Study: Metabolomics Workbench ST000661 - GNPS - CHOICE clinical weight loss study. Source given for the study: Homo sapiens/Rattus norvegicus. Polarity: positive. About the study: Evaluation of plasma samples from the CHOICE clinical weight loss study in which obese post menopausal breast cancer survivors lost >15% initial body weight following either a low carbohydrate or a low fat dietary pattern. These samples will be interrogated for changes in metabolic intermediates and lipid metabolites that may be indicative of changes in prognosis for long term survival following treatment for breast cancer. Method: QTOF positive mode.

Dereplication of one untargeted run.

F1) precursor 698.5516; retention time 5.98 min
184.0746 14
236.2378 68 C16H30N+
252.2638 42
254.2460 11
264.2673 169
506.4886 24
506.5061 8
518.4892 294
520.5001 24
536.4976 88 C38H64O+•
536.5266 76
698.5537 999 C40H76NO8+ (precursor)
Identity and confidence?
hexosylceramide; HexCer 34:2;O2; C40H75NO8; [M+H]+.

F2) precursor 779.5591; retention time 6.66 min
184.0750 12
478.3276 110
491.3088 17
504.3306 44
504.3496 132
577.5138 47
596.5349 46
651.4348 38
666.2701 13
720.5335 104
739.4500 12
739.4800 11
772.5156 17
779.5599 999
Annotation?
No confident match or formula.

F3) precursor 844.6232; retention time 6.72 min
125.0001 6
184.0727 259 C5H15NO4P+
786.5978 135
786.6398 13
834.6034 7
835.5978 14
836.6042 17
844.6177 999 C50H87NO7P+ (precursor)
Which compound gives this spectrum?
[M+H]+ of PC O-42:8, C50H86NO7P (rule-based lipid annotation). Only the total of carbons and double bonds is known.

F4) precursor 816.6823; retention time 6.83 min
124.9995 304 C2H6O4P+
184.0729 727 C5H15NO4P+
185.0707 618
186.0761 371 C8H12NO4+
186.0892 165 C5H17NO4P+
633.5321 457
757.5263 999
Which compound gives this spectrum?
Level 3: PC O-39:1 | C47H94NO7P | [M+H]+.

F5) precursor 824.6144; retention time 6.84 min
86.0980 7
184.0731 213 C5H15NO4P+
198.0881 20 C6H17NO4P+
765.4872 57
824.6135 999 C47H87NO8P+ (precursor)
Best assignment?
Ion C47H87NO8P+, likely [M+H]+ of C47H86NO8P; structure open. Class: Glycerophospholipids.

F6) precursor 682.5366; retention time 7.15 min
161.1325 104 C12H17+
203.1798 63 C15H23+
229.1958 38 C17H25+
267.2051 41
269.2253 62 C20H29+
311.2364 89 C22H31O+
337.2755 719 C21H37O3+
361.2785 253 C26H35N+•
574.4978 61 C40H64NO+
574.5350 121 C41H68N+
622.3128 95
647.4965 402
665.5164 637 C43H69O5+ (loss of NH3)
682.5393 999 C43H72NO5+ (precursor)
What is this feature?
Composition C43H72NO5+; not identified further.

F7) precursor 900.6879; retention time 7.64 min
86.0993 7
184.0736 135 C5H15NO4P+
186.0773 6
195.0300 6
237.0816 17
813.6918 6 C52H94O4P+ (loss of C2HNO3)
840.6516 10
900.6776 999 C54H95NO7P+ (precursor)
Identity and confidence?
Ion C54H95NO7P+, likely [M+H]+ of C54H94NO7P; structure open.

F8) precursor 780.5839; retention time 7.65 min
184.0737 21 C5H15NO4P+
201.1614 10
358.3050 12
389.3049 433 C25H41O3+
392.2904 200 C24H40O4+•
512.3158 39 C27H47NO6P+
639.5668 73
639.6175 12
778.1106 14
780.5870 999 C45H83NO7P+ (precursor)
Which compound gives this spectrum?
Composition C45H83NO7P+; not identified further.

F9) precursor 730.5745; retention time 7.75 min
135.1177 10
184.0714 25
294.3199 20
307.2995 19 C21H39O+
311.2538 23
339.2885 426 C21H39O3+
392.2927 192 C20H43NO4P+
448.3239 10
466.3289 12
589.5516 72
712.5729 17
730.5719 999 C41H81NO7P+ (precursor)
Which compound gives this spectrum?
Composition C41H81NO7P+; not identified further. Class: Glycerophospholipids.

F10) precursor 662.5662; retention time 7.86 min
271.2421 63 C20H31+
289.2499 207
335.2684 74
337.2736 211 C21H37O3+
339.2887 730 C21H39O3+
363.2904 592 C23H39O3+
365.3116 173
553.4946 47
626.5831 116
627.5334 707 C41H71O4+ (loss of H2O + NH3)
627.5790 53
644.5986 230
645.5427 719 C41H73O5+ (loss of NH3)
662.5695 999 C41H76NO5+ (precursor)
Best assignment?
Ion C41H76NO5+, likely [M+NH4]+ of C41H72O5; structure open.

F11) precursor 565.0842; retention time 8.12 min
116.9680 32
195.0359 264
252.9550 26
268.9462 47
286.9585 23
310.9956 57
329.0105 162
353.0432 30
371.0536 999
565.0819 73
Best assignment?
Unassigned.

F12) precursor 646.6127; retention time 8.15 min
250.2527 40 C17H32N+
252.2741 43
262.2532 157 C18H32N+
264.2688 282 C18H34N+
280.2629 44 C18H34NO+
282.2769 39
598.5897 58 C41H76NO+ (loss of CH4O2)
610.5876 120
628.1520 22
628.6033 999 C42H78NO2+ (loss of H2O)
646.6139 346 C42H80NO3+ (precursor)
Identity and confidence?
Composition C42H80NO3+; not identified further.

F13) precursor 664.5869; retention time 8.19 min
252.2660 97
264.2672 415
337.2755 192 C21H37O3+
339.2922 209 C24H37N+•
365.3054 208 C23H41O3+
367.3194 197 C23H43O3+
628.6042 371
629.5402 214
629.5547 614
629.5836 139
646.6102 999
646.6643 133
647.5560 189
664.5834 698 C41H78NO5+ (precursor)
What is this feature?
Level 4: C41H78NO5+.

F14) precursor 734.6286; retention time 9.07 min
184.0719 99
435.3354 32
437.3650 114 C27H49O4+
439.3768 75 C27H51O4+
461.3370 40
461.3633 138 C29H49O4+
463.3770 33 C29H51O4+
547.4686 44
575.5013 601 C37H67O4+
601.5123 65
686.6290 170
717.5969 33
717.6460 33
734.6274 999 C45H84NO6+ (precursor)
Annotation?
Composition C45H84NO6+; not identified further.

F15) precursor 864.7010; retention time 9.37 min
565.4739 65
567.4387 51 C37H59O4+
569.4553 94 C37H61O4+
571.4692 34
577.5224 117
591.4874 28 C36H65NO5+•
595.4747 40 C39H63O4+
597.4881 29 C39H65O4+
603.5233 23 C38H69NO4+•
670.5923 31 C47H76NO+
743.4649 32
829.7135 27
847.6806 100 C55H91O6+ (loss of NH3)
864.6973 999
Which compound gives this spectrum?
Level 4: C55H94NO6+.

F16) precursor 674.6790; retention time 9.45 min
252.2673 26
264.2667 67
278.2702 18
278.2879 9
292.2983 207
292.3274 14
296.2929 19
310.3133 10
324.3275 40 C21H42NO+
370.3795 32
656.6782 184
674.6761 999 C45H88NO2+ (precursor)
Annotation?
Cer 45:1;O2, C45H89NO3, [M+H-H2O]+; ceramide by its class-specific fragments.

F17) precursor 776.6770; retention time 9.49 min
477.3944 65 C30H53O4+
479.4105 145 C30H55O4+
481.4229 67 C30H57O4+
491.4058 58
494.4905 114
505.4272 77 C32H57O4+
517.4254 83 C33H57O4+
519.4395 64 C33H59O4+
522.5236 143 C34H68NO2+
561.4861 167 C36H65O4+
575.5044 167 C37H67O4+
716.4459 55
758.7392 122
776.6757 999 C48H90NO6+ (precursor)
Annotation?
Composition C48H90NO6+; not identified further.

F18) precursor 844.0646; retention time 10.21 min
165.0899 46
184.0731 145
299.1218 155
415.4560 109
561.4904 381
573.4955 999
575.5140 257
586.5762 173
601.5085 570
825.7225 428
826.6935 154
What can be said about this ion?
Unassigned.

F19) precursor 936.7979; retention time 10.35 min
575.5020 185 C37H67O4+
577.5155 175
589.5161 107
591.5327 134 C38H71O4+
603.5336 93 C39H71O4+
615.5339 36 C40H71O4+
625.5153 136
627.5362 43 C41H71O4+
637.5181 54 C42H69O4+
649.5127 38
651.5340 141 C43H71O4+
854.7240 94 C54H96NO6+ (loss of C6H10)
919.7795 60 C60H103O6+ (loss of NH3)
936.7963 999 C60H106NO6+ (precursor)
Annotation?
Composition C60H106NO6+; not identified further.

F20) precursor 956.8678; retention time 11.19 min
575.5014 39 C37H67O4+
577.5176 14 C37H69O4+
603.5347 168 C39H71O4+
605.5447 10
655.5623 22
656.5692 13
657.5791 290 C43H77O4+
659.5976 37 C43H79O4+
683.5943 34 C45H79O4+
685.6121 13 C45H81O4+
762.5909 7
939.8265 8
953.8264 8
956.8608 999 C61H114NO6+ (precursor)
What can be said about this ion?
Ion C61H114NO6+, likely [M+NH4]+ of C61H110O6; structure open.
